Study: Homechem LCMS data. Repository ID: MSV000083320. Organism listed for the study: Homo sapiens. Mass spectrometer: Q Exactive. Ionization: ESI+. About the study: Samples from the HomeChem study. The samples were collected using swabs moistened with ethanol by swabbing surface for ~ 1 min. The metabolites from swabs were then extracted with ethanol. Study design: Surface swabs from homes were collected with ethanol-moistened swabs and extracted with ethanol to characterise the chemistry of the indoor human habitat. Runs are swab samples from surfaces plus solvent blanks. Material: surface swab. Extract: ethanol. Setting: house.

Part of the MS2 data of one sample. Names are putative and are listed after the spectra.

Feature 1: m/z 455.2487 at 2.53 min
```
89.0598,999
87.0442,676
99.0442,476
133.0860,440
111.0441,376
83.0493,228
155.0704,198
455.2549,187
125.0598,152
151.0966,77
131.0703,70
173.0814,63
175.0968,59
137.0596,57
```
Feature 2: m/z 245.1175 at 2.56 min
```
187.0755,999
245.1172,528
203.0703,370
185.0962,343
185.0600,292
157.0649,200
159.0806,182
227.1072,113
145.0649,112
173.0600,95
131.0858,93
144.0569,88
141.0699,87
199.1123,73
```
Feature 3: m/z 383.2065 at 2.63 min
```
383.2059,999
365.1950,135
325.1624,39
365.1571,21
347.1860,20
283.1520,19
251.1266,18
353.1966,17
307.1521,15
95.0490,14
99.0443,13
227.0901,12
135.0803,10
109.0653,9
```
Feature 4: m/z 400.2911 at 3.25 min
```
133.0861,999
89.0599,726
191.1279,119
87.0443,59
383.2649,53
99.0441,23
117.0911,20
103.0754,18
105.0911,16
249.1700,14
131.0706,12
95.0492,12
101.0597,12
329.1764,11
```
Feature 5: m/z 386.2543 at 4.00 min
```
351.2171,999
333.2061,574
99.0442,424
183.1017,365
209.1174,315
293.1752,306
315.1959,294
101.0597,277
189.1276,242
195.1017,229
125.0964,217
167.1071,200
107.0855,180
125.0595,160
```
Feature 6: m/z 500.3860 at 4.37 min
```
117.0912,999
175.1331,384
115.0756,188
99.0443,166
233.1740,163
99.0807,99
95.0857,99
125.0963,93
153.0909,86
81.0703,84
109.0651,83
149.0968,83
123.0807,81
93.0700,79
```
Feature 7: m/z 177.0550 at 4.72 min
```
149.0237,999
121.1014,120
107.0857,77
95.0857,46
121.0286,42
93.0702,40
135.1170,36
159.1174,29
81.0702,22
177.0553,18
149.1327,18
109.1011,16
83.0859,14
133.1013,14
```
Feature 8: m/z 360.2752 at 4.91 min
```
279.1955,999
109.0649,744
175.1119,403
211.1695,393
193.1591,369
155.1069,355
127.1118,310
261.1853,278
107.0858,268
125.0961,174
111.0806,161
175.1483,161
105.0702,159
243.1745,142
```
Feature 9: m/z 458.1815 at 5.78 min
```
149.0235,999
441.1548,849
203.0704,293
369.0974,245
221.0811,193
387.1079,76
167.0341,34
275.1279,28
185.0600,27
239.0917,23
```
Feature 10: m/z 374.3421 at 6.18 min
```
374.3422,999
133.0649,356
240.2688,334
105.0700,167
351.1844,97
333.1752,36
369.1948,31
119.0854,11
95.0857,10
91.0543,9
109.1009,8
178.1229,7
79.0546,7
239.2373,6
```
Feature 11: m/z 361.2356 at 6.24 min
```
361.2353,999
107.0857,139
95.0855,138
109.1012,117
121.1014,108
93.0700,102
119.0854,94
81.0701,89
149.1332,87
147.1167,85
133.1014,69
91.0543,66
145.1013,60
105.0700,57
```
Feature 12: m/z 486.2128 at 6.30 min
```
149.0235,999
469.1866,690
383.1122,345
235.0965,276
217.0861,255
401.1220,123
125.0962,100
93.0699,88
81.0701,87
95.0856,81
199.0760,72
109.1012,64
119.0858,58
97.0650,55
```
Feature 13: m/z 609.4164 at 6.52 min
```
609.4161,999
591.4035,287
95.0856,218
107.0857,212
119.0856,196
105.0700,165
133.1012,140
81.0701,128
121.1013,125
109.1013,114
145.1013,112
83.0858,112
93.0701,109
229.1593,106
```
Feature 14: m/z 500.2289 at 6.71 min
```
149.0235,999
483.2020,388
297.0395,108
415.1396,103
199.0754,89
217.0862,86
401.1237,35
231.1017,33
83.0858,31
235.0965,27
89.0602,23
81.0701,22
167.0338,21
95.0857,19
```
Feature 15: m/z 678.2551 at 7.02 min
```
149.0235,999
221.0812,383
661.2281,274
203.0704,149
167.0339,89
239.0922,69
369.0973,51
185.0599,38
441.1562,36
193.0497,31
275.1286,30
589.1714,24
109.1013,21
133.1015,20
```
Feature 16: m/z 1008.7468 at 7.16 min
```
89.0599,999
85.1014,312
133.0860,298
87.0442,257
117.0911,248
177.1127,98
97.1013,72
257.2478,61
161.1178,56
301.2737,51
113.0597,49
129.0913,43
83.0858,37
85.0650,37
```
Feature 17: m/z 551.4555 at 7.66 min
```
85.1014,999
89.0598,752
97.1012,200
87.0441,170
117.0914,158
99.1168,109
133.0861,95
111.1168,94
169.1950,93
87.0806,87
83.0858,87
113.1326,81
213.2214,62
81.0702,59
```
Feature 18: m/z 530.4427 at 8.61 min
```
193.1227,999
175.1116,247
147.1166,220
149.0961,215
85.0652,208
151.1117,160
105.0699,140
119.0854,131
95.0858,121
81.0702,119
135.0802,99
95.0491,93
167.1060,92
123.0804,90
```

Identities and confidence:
1 (455.2487): Composition C20H39O11+; not identified further.
Annotated peaks: 175.0968: C8H15O4+; 173.0814: C8H13O4+; 155.0704: C8H11O3+; 151.0966: C6H15O4+; 137.0596: C8H9O2+; 133.0860: C6H13O3+; 131.0703: C6H11O3+; 125.0598: C7H9O2+; 111.0441: C6H7O2+; 99.0442: C5H7O2+; 89.0598: C4H9O2+; 87.0442: C4H7O2+; 83.0493: C5H7O+
2 (245.1175): Composition C15H17O3+; not identified further.
Annotated peaks: 245.1172: precursor; 227.1072: C15H15O2+; 203.0703: C12H11O3+; 199.1123: C14H15O+; 187.0755: C12H11O2+; 185.0962: C13H13O+; 185.0600: C12H9O2+; 173.0600: C11H9O2+; 159.0806: C11H11O+; 157.0649: C11H9O+; 145.0649: C10H9O+; 141.0699: C11H9+; 131.0858: C10H11+
3 (383.2065): Ion C18H32NaO7+, likely [M+Na]+ of C18H32O7; structure open.
Annotated peaks: 383.2059: precursor; 365.1950: C18H30NaO6+; 325.1624: C15H26NaO6+; 307.1521: C15H24NaO5+; 283.1520: C13H24NaO5+; 251.1266: C12H20NaO4+; 227.0901: C9H16NaO5+; 109.0653: C7H9O+; 99.0443: C5H7O2+; 95.0490: C6H7O+
4 (400.2911): Ion C18H42NO8+, likely [M+NH4]+ of C18H38O8; structure open. Class: Organooxygen compounds.
Ranked candidates for C18H38O8 [M+NH4]+: CC(O)COC(C)COC(C)COC(C)COCCOCCOCCO (in silico) 0.07; CC(CO)OCC(C)OCC(C)OCC(C)OCCOCCOCCO (in silico) 0.06; none of these 0.87
Annotated peaks: 383.2649: C18H39O8+; 191.1279: C9H19O4+; 133.0861: C6H13O3+; 89.0599: C4H9O2+; 87.0443: C4H7O2+
5 (386.2543): Tentative composition C20H36NO6+.
Annotated peaks: 351.2171: C20H31O5+; 333.2061: C20H29O4+; 315.1959: C20H27O3+; 293.1752: C17H25O4+; 209.1174: C12H17O3+; 195.1017: C11H15O3+; 189.1276: C13H17O+; 183.1017: C10H15O3+; 167.1071: C10H15O2+; 125.0595: C7H9O2+; 107.0855: C8H11+; 101.0597: C5H9O2+; 99.0442: C5H7O2+
6 (500.3860): C30H50N3O3+ fits the precursor and fragments; [M+H]+ of C30H49N3O3. Structure not assigned.
Annotated peaks: 175.1331: C9H19O3+; 153.0909: C9H13O2+; 149.0968: C10H13O+; 117.0912: C6H13O2+; 115.0756: C6H11O2+; 109.0651: C7H9O+; 99.0807: C6H11O+; 99.0443: C5H7O2+; 95.0857: C7H11+; 93.0700: C7H9+; 81.0703: C6H9+
7 (177.0550): Composition C10H9O3+; not identified further.
Ranked candidates for C10H10O4 [M+H-H2O]+: Monoethyl phthalate, CCOC(=O)c1ccccc1C(=O)O 0.19; none of these 0.81
Annotated peaks: 177.0553: precursor; 149.0237: C8H5O3+; 121.0286: C7H5O2+
8 (360.2752): Formula only (level 4): ion C19H38NO5+; adduct uncertain.
Annotated peaks: 279.1955: C17H27O3+; 261.1853: C17H25O2+; 243.1745: C17H23O+; 211.1695: C13H23O2+; 193.1591: C13H21O+; 175.1483: C13H19+; 175.1119: C12H15O+; 155.1069: C9H15O2+; 127.1118: C8H15O+; 111.0806: C7H11O+; 109.0649: C7H9O+; 107.0858: C8H11+; 105.0702: C8H9+
9 (458.1815): Ion C24H28NO8+, likely [M+NH4]+ of C24H24O8; structure open. Class: Benzene and substituted derivatives.
Ranked candidates for C24H24O8 [M+NH4]+: pharacine, O=C1OCCCCOC(=O)c2ccc(cc2)C(=O)OCCCCOC(=O)c2ccc1cc2 0.44; O=C1OCCCCOC(=O)c2ccccc2C(=O)OCCCCOC(=O)c2ccccc21 0.05; none of these 0.51
Annotated peaks: 441.1548: C24H25O8+; 387.1079: C20H19O8+; 369.0974: C20H17O7+; 221.0811: C12H13O4+; 203.0704: C12H11O3+; 149.0235: C8H5O3+
10 (374.3421): Ion C25H44NO+, likely [M]+ of C25H44NO; structure open.
Ranked candidates for C25H44NO [M]+: CCCCCCCCCCCCCC[N+](C)(C)Cc1ccc(C(C)=O)cc1 (in silico) 0.20; none of these 0.80
Annotated peaks: 374.3422: precursor; 240.2688: C16H34N+; 133.0649: C9H9O+; 105.0700: C8H9+
11 (361.2356): Tentative composition C20H34NaO4+.
Annotated peaks: 361.2353: precursor; 149.1332: C11H17+; 147.1167: C11H15+; 145.1013: C11H13+; 133.1014: C10H13+; 119.0854: C9H11+; 109.1012: C8H13+; 107.0857: C8H11+; 105.0700: C8H9+; 95.0855: C7H11+; 93.0700: C7H9+; 91.0543: C7H7+; 81.0701: C6H9+
12 (486.2128): Ion C26H32NO8+, likely [M+NH4]+ of C26H28O8; structure open.
Ranked candidates for C26H28O8 [M+NH4]+: CC1(C)COC(=O)c2ccccc2C(=O)OCC(C)(C)COC(=O)c2ccccc2C(=O)OC1 0.27; CC1(C)COC(=O)c2ccc(cc2)C(=O)OCC(C)(C)COC(=O)c2ccc(cc2)C(=O)OC1 0.09; CC1(C)COC(=O)c2cccc(c2)C(=O)OCC(C)(C)COC(=O)c2cccc(c2)C(=O)OC1 0.08; O=C1OCCCCCOC(=O)c2ccc(cc2)C(=O)OCCCCCOC(=O)c2ccc1cc2 0.07; none of these 0.49
Annotated peaks: 469.1866: C26H29O8+; 383.1122: C21H19O7+; 235.0965: C13H15O4+; 217.0861: C13H13O3+; 199.0760: C13H11O2+; 149.0235: C8H5O3+; 119.0858: C9H11+; 109.1012: C8H13+; 97.0650: C6H9O+; 95.0856: C7H11+; 93.0699: C7H9+; 81.0701: C6H9+
13 (609.4164): Tentative composition C38H57O6+.
Annotated peaks: 609.4161: precursor; 591.4035: C38H55O5+; 229.1593: C16H21O+; 145.1013: C11H13+; 133.1012: C10H13+; 119.0856: C9H11+; 109.1013: C8H13+; 107.0857: C8H11+; 105.0700: C8H9+; 95.0856: C7H11+; 93.0701: C7H9+; 83.0858: C6H11+; 81.0701: C6H9+
14 (500.2289): Ion C27H34NO8+, likely [M+NH4]+ of C27H30O8; structure open.
Annotated peaks: 483.2020: C27H31O8+; 415.1396: C22H23O8+; 297.0395: C16H9O6+; 217.0862: C13H13O3+; 199.0754: C13H11O2+; 149.0235: C8H5O3+
15 (678.2551): Ion C36H40NO12+, likely [M+NH4]+ of C36H36O12; structure open.
Ranked candidates for C36H36O12 [M+NH4]+: O=C1OCCCCOC(=O)c2ccc(cc2)C(=O)OCCCCOC(=O)c2ccc(cc2)C(=O)OCCCCOC(=O)c2ccc1cc2 0.10; none of these 0.90
Annotated peaks: 661.2281: C36H37O12+; 369.0973: C20H17O7+; 239.0922: C12H15O5+; 221.0812: C12H13O4+; 203.0704: C12H11O3+; 167.0339: C8H7O4+; 149.0235: C8H5O3+
16 (1008.7468): Ion C50H106NO18+, likely [M+NH4]+ of C50H102O18; structure open.
Ranked candidates for C50H102O18 [M+NH4]+: CCCCCCCCCCCCCCCCOCCOCCOCCOCCOCCOCCOCCOCCOCCOCCOCCOCCOCCOCCOCCOCCOCCO 0.53; none of these 0.47
Annotated peaks: 301.2737: C18H37O3+; 257.2478: C16H33O2+; 177.1127: C8H17O4+; 161.1178: C8H17O3+; 133.0860: C6H13O3+; 129.0913: C7H13O2+; 117.0911: C6H13O2+; 113.0597: C6H9O2+; 97.1013: C7H13+; 89.0599: C4H9O2+; 87.0442: C4H7O2+; 85.1014: C6H13+
17 (551.4555): Ion C30H63O8+, likely [M+H]+ of C30H62O8; structure open. Class: Organooxygen compounds.
Annotated peaks: 213.2214: C14H29O+; 169.1950: C12H25+; 117.0914: C6H13O2+; 113.1326: C8H17+; 111.1168: C8H15+; 99.1168: C7H15+; 97.1012: C7H13+; 87.0806: C5H11O+; 87.0441: C4H7O2+; 85.1014: C6H13+; 83.0858: C6H11+; 81.0702: C6H9+
18 (530.4427): Ion C30H60NO6+, likely [M+NH4]+ of C30H56O6; structure open.
Annotated peaks: 193.1227: C12H17O2+; 175.1116: C12H15O+; 167.1060: C10H15O2+; 151.1117: C10H15O+; 149.0961: C10H13O+; 147.1166: C11H15+; 119.0854: C9H11+; 105.0699: C8H9+; 95.0858: C7H11+; 95.0491: C6H7O+; 85.0652: C5H9O+; 81.0702: C6H9+
